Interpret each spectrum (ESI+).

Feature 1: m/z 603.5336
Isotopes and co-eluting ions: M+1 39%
81.070 : 1417 C6H9+; 83.086 : 1843 C6H11+; 95.086 : 2016 C7H11+; 97.101 : 1731 C7H13+; 109.101 : 1302 C8H13+; 111.117 : 897 C8H15+; 121.101 : 1130 C9H13+; 135.117 : 1097 C10H15+; 265.252 : 1521 C18H33O+; 603.533 : 9999 C39H71O4+ (precursor)
Assignment: Composition C39H71O4+; not identified further. Confidence 1.00. It comes off at 1086 s. Energy setting: 25.

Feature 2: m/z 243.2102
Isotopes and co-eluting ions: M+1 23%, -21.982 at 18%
95.086 : 421 C7H11+; 109.101 : 307 C8H13+; 121.101 : 270 C9H13+; 133.101 : 499 C10H13+; 135.117 : 745 C10H15+; 147.117 : 998 C11H15+ (loss of C7H12); 149.132 : 357 C11H17+ (loss of C7H10); 161.132 : 845 C12H17+ (loss of C6H10); 187.148 : 449 C14H19+ (loss of C4H8); 243.210 : 9999 C18H27+ (precursor)
Assignment: Composition C18H27+; not identified further. Confidence 1.00. It comes off at 1088 s. Energy setting: 25.

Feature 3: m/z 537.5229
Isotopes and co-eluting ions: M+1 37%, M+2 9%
81.070 : 597 C6H9+; 83.086 : 575 C6H11+; 85.102 : 9818 C6H13+; 95.086 : 734 C7H11+; 99.117 : 1708 C7H15+; 109.101 : 600 C8H13+; 113.132 : 857 C8H17+; 127.148 : 642 C9H19+; 239.236 : 754; 537.525 : 9999 C35H69O3+ (precursor)
Assignment: Level 4: C35H69O3+. It comes off at 1087 s. Energy setting: 25.

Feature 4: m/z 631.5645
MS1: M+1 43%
81.070 : 1472 C6H9+; 83.086 : 1378 C6H11+; 95.086 : 1861 C7H11+; 97.101 : 1244 C7H13+; 109.101 : 1136 C8H13+; 121.101 : 891 C9H13+; 135.117 : 948 C10H15+; 265.252 : 663 C18H33O+; 293.283 : 705 C20H37O+; 631.564 : 9999 C41H75O4+ (precursor)
Assignment: Composition C41H75O4+; not identified further. Confidence 0.95. It comes off at 1087 s. Energy setting: 25.

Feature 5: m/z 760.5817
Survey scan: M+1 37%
184.073 : 9999 C5H15NO4P+; 760.583 : 618 C42H83NO8P+ (precursor)
Assignment: C42H83NO8P+; most likely C42H82NO8P as [M+H]+. No structure assigned. Likely class: Glycerophospholipids. Confidence 0.94. It comes off at 1093 s. Energy setting: 25.

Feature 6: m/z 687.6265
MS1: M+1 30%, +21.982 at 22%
81.070 : 1294 C6H9+; 83.086 : 1261 C6H11+; 95.086 : 1634 C7H11+; 97.101 : 1228 C7H13+; 109.101 : 1044 C8H13+; 111.117 : 593 C8H15+; 121.101 : 668 C9H13+; 135.117 : 617 C10H15+; 349.346 : 774 C24H45O+; 687.627 : 9999 C45H83O4+ (precursor)
Assignment: Ion formula probably C45H83O4+. It comes off at 1093 s. Energy setting: 25.

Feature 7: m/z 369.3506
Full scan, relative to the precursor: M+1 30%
95.086 : 729 C7H11+; 109.101 : 832 C8H13+; 135.117 : 1124 C10H15+; 147.117 : 1763 C11H15+; 149.132 : 621 C11H17+; 161.132 : 1424 C12H17+; 175.148 : 673 C13H19+; 215.179 : 533 C16H23+; 243.210 : 592 C18H27+; 369.351 : 9999 C27H45+ (precursor)
Assignment: Composition C27H45+; not identified further. May be an in-source fragment. Confidence 1.00. It comes off at 1087 s. Energy setting: 25.

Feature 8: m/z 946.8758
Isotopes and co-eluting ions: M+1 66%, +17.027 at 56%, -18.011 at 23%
81.070 : 1476 C6H9+; 95.086 : 2065 C7H11+; 97.101 : 1533 C7H13+; 109.101 : 1463 C8H13+; 563.502 : 2142 C36H67O4+; 591.533 : 4550 C38H71O4+; 619.564 : 6318 C40H75O4+; 631.565 : 3369 C41H75O4+; 647.596 : 9999 C42H79O4+; 659.596 : 5053 C43H79O4+
Assignment: [M+NH4]+ of TG 57:2, C60H112O6 (rule-based lipid annotation). It comes off at 1087 s. Energy setting: 25.

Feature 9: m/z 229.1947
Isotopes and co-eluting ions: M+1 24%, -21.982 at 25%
81.070 : 223 C6H9+; 95.086 : 385 C7H11+; 119.085 : 378 C9H11+; 121.101 : 399 C9H13+; 133.101 : 642 C10H13+ (loss of C7H12); 135.117 : 415 C10H15+ (loss of C7H10); 147.117 : 785 C11H15+ (loss of C6H10); 159.117 : 378 C12H15+ (loss of C5H10); 173.132 : 560 C13H17+ (loss of C4H8); 229.195 : 9999 C17H25+ (precursor)
Assignment: Composition C17H25+; not identified further. Confidence 0.99. It comes off at 1088 s. Energy setting: 25.

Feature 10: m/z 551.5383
81.070 : 5133 C6H9+; 83.086 : 4850 C6H11+; 85.102 : 9999 C6H13+; 95.086 : 8361 C7H11+; 97.101 : 3220 C7H13+; 99.117 : 1416 C7H15+; 109.101 : 5706 C8H13+; 123.117 : 2842 C9H15+; 137.132 : 1724 C10H17+; 239.236 : 6257 C16H31O+
Assignment: Composition C36H71O3+; not identified further. Confidence 0.97. It comes off at 1092 s. Energy setting: 25.

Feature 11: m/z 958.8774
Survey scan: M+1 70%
81.070 : 1449 C6H9+; 95.086 : 1894 C7H11+; 97.102 : 1294 C7H13+; 109.101 : 1385 C8H13+; 603.533 : 3488; 605.548 : 2395; 631.564 : 4196; 657.581 : 1820 C43H77O4+; 659.596 : 9999 C43H79O4+; 685.609 : 1257
Assignment: [M+NH4]+ of TG 58:3, C61H112O6 (rule-based lipid annotation). Sum composition; the individual chains are not resolved. It comes off at 1089 s. Energy setting: 25.

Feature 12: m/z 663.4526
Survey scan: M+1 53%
81.070 : 563; 83.086 : 565; 95.086 : 813; 97.101 : 538; 109.101 : 512; 439.202 : 1828 C26H32O4P+; 495.265 : 9999 C30H40O4P+; 551.327 : 7543 C34H48O4P+; 607.390 : 4704 C38H56O4P+ (loss of C4H8); 663.455 : 1181 C42H64O4P+ (precursor)
Assignment: [M+H]+ of Tris(2,4-di-tert-butylphenyl)phosphate (C42H63O4P); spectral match. CC(C)(C)c1ccc(OP(=O)(Oc2ccc(C(C)(C)C)cc2C(C)(C)C)Oc2ccc(C(C)(C)C)cc2C(C)(C)C)c(C(C)(C)C)c1. It comes off at 1090 s. Energy setting: 25.

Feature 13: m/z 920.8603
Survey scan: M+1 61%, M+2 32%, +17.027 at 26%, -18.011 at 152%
81.070 : 2490 C6H9+; 95.086 : 3635 C7H11+; 565.517 : 4281; 591.533 : 3360; 593.549 : 7471; 605.549 : 6992; 619.565 : 8030 C40H75O4+; 621.580 : 8168; 633.580 : 9999 C41H77O4+; 647.596 : 8403 C42H79O4+
Assignment: Composition C58H114NO6+; not identified further. Likely class: Glycerolipids. Confidence 0.99. It comes off at 1088 s. Energy setting: 25.

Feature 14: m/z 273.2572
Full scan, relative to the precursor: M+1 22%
95.086 : 803 C7H11+; 109.101 : 677 C8H13+; 119.086 : 610 C9H11+; 121.101 : 539 C9H13+; 133.101 : 917 C10H13+; 147.117 : 1734 C11H15+; 161.132 : 1577 C12H17+; 189.163 : 531 C14H21+ (loss of C6H12); 217.195 : 550 C16H25+ (loss of C4H8); 273.257 : 9999 C20H33+ (precursor)
Assignment: Composition C20H33+; not identified further. Confidence 1.00. It comes off at 1089 s. Energy setting: 25.

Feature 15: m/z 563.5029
81.070 : 1807 C6H9+; 83.086 : 4529 C6H11+; 85.102 : 9999 C6H13+; 95.086 : 2263 C7H11+; 97.101 : 4954 C7H13+; 99.117 : 1663 C7H15+; 109.101 : 1600 C8H13+; 111.117 : 2571 C8H15+; 121.101 : 827 C9H13+; 123.117 : 863 C9H15+
Assignment: C36H67O4+; most likely C36H68O5 as [M+H-H2O]+. No structure assigned. Confidence 0.90. It comes off at 1088 s. Energy setting: 25.

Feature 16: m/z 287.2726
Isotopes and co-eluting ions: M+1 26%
95.086 : 843 C7H11+; 109.101 : 639 C8H13+; 121.101 : 568 C9H13+; 133.101 : 630 C10H13+; 135.117 : 1052 C10H15+; 147.117 : 932 C11H15+; 161.132 : 1073 C12H17+; 175.148 : 1433 C13H19+; 189.163 : 519 C14H21+ (loss of C7H14); 287.273 : 9999 C21H35+ (precursor)
Assignment: Composition C21H35+; not identified further. Confidence 0.99. It comes off at 1089 s. Energy setting: 25.

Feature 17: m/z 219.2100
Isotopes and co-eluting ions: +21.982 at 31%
81.070 : 1120 C6H9+; 93.070 : 1455 C7H9+; 95.086 : 1482 C7H11+; 107.086 : 7382 C8H11+; 109.101 : 1191 C8H13+; 121.101 : 4201 C9H13+ (loss of C7H14); 135.117 : 2842 C10H15+ (loss of C6H12); 149.132 : 1583 C11H17+ (loss of C5H10); 163.148 : 2436 C12H19+ (loss of C4H8); 219.210 : 9999 C16H27+ (precursor)
Assignment: Composition C16H27+; not identified further. Confidence 1.00. It comes off at 1089 s. Energy setting: 25.

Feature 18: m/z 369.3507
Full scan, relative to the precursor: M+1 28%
95.086 : 637 C7H11+; 109.102 : 754 C8H13+; 135.117 : 1036 C10H15+; 147.117 : 1658 C11H15+; 149.132 : 604 C11H17+; 161.132 : 1286 C12H17+; 175.148 : 646 C13H19+; 189.164 : 545 C14H21+; 243.211 : 532 C18H27+; 369.351 : 9999 C27H45+ (precursor)
Assignment: Composition C27H45+; not identified further. Likely class: Steroids and steroid derivatives. May be an in-source fragment. Confidence 1.00. It comes off at 1093 s. Energy setting: 25.

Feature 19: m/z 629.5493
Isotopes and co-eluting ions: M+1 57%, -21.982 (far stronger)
81.070 : 2146 C6H9+; 83.086 : 1905 C6H11+; 85.101 : 1117 C6H13+; 95.086 : 2534 C7H11+; 97.101 : 1720 C7H13+; 109.101 : 1655 C8H13+; 121.101 : 1191 C9H13+; 123.117 : 864 C9H15+; 135.117 : 1019 C10H15+; 629.548 : 9999 C41H73O4+ (precursor)
Assignment: Ion formula probably C41H73O4+. It comes off at 1089 s. Energy setting: 25.

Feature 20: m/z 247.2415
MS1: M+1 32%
81.070 : 908 C6H9+; 95.086 : 1470 C7H11+; 107.086 : 821 C8H11+; 109.101 : 881 C8H13+; 121.101 : 1423 C9H13+; 135.117 : 3564 C10H15+; 149.132 : 1920 C11H17+ (loss of C7H14); 163.148 : 1182 C12H19+ (loss of C6H12); 191.179 : 736 C14H23+ (loss of C4H8); 247.241 : 9999 C18H31+ (precursor)
Assignment: Composition C18H31+; not identified further. Confidence 1.00. It comes off at 1089 s. Energy setting: 25.

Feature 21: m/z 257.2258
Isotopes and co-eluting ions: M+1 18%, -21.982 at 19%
95.086 : 438 C7H11+; 109.101 : 460 C8H13+; 121.101 : 377 C9H13+; 135.117 : 690 C10H15+; 147.116 : 953 C11H15+; 149.132 : 561 C11H17+; 161.132 : 922 C12H17+ (loss of C7H12); 175.148 : 959 C13H19+ (loss of C6H10); 201.163 : 356 C15H21+ (loss of C4H8); 257.226 : 9999 C19H29+ (precursor)
Assignment: Composition C19H29+; not identified further. Confidence 1.00. It comes off at 1088 s. Energy setting: 25.

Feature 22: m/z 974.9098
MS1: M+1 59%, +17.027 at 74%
81.070 : 2923 C6H9+; 83.086 : 3069 C6H11+; 95.086 : 3935 C7H11+; 109.101 : 2840 C8H13+; 592.540 : 3230; 593.533 : 2854; 646.584 : 2682; 647.586 : 3751 C41H77NO4+•; 674.614 : 7527; 675.618 : 9999 C43H81NO4+•
Assignment: Composition C62H120NO6+; not identified further. Confidence 0.97. It comes off at 1087 s. Energy setting: 25.

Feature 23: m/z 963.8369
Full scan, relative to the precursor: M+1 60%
81.070 : 113 C6H9+; 95.086 : 143 C7H11+; 625.515 : 188 C39H70NaO4+; 631.563 : 107 C39H76NaO4+; 653.546 : 267; 659.595 : 236 C41H80NaO4+; 679.563 : 143 C43H76NaO4+; 681.577 : 488 C43H78NaO4+; 895.804 : 128; 963.832 : 9999 C61H112NaO6+ (precursor)
Assignment: Ion formula probably C61H112NaO6+. It comes off at 1091 s. Energy setting: 25.

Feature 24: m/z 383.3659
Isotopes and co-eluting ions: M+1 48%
81.070 : 934 C6H9+; 95.086 : 1260 C7H11+; 109.101 : 976 C8H13+; 175.148 : 1081 C13H19+; 189.164 : 931 C14H21+; 271.241 : 807 C20H31+; 287.273 : 835 C21H35+ (loss of C7H12); 301.288 : 2844 C22H37+ (loss of C6H10); 313.288 : 1755 C23H37+ (loss of C5H10); 383.367 : 9999 C28H47+ (precursor)
Assignment: Composition C28H47+; not identified further. Likely class: Steroids and steroid derivatives. Confidence 0.95. It comes off at 1092 s. Energy setting: 25.

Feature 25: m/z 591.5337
81.070 : 1460 C6H9+; 83.086 : 1876 C6H11+; 85.102 : 4738 C6H13+; 95.086 : 2230 C7H11+; 97.101 : 1737 C7H13+; 99.117 : 823 C7H15+; 109.101 : 1256 C8H13+; 111.117 : 870 C8H15+; 123.117 : 714 C9H15+; 591.536 : 9999 C38H71O4+ (precursor)
Assignment: C38H71O4+; most likely C38H72O5 as [M+H-H2O]+. No structure assigned. Confidence 0.91. It comes off at 1087 s. Energy setting: 25.

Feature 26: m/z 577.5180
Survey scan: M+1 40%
81.070 : 1520 C6H9+; 83.086 : 1549 C6H11+; 85.102 : 2563 C6H13+; 95.086 : 2312 C7H11+; 97.101 : 1373 C7H13+; 109.101 : 1431 C8H13+; 123.117 : 788 C9H15+; 239.237 : 760 C16H31O+; 265.252 : 903 C18H33O+; 577.516 : 9999 C37H69O4+ (precursor)
Assignment: Composition C37H69O4+; not identified further. Confidence 1.00. It comes off at 1089 s. Energy setting: 25.

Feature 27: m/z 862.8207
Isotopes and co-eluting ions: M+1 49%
83.086 : 3105 C6H11+; 85.102 : 5248 C6H13+; 95.086 : 2372 C7H11+; 97.101 : 3293 C7H13+; 537.523 : 3764 C35H69O3+; 563.539 : 8881 C37H71O3+; 577.517 : 9906; 589.554 : 9999 C39H73O3+; 603.533 : 2566; 605.549 : 9452 C39H73O4+
Assignment: C55H108NO5+; most likely C55H104O5 as [M+NH4]+. No structure assigned. Confidence 0.95. It comes off at 1087 s. Energy setting: 25.

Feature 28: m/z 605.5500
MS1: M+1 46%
81.070 : 1090 C6H9+; 83.086 : 1069 C6H11+; 85.102 : 743 C6H13+; 95.086 : 1618 C7H11+; 97.101 : 1033 C7H13+; 109.101 : 1072 C8H13+; 123.117 : 567 C9H15+; 135.117 : 486 C10H15+; 265.252 : 525 C18H33O+; 605.548 : 9999 C39H73O4+ (precursor)
Assignment: Composition C39H73O4+; not identified further. Confidence 1.00. May be an in-source fragment of scan 27. It comes off at 1086 s. Energy setting: 25.

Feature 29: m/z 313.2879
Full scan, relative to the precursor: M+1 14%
81.070 : 399 C6H9+; 95.086 : 665 C7H11+; 109.101 : 558 C8H13+; 135.117 : 398 C10H15+; 147.117 : 456 C11H15+; 159.116 : 564 C12H15+; 173.132 : 457 C13H17+; 187.148 : 731 C14H19+; 201.163 : 604 C15H21+; 313.289 : 9999 C23H37+ (precursor)
Assignment: Composition C23H37+; not identified further. Confidence 0.90. It comes off at 1089 s. Energy setting: 25.

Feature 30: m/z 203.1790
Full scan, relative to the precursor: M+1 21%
81.070 : 349 C6H9+; 93.070 : 319 C7H9+; 95.086 : 1025 C7H11+; 107.086 : 876 C8H11+ (loss of C7H12); 109.101 : 647 C8H13+ (loss of C7H10); 121.101 : 930 C9H13+ (loss of C6H10); 133.101 : 479 C10H13+ (loss of C5H10); 147.117 : 1114 C11H15+ (loss of C4H8); 161.132 : 315 C12H17+ (loss of C3H6); 203.179 : 9999 C15H23+ (precursor)
Assignment: Composition C15H23+; not identified further. Confidence 1.00. It comes off at 1088 s. Energy setting: 25.

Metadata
Organism or sample type: Homo sapiens
Mass spectrometer: ABI Sciex 6600 TripleTOF
Strain: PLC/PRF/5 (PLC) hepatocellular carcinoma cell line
Genotype: circLARP2 knockout
Material: Cultured cells
Sample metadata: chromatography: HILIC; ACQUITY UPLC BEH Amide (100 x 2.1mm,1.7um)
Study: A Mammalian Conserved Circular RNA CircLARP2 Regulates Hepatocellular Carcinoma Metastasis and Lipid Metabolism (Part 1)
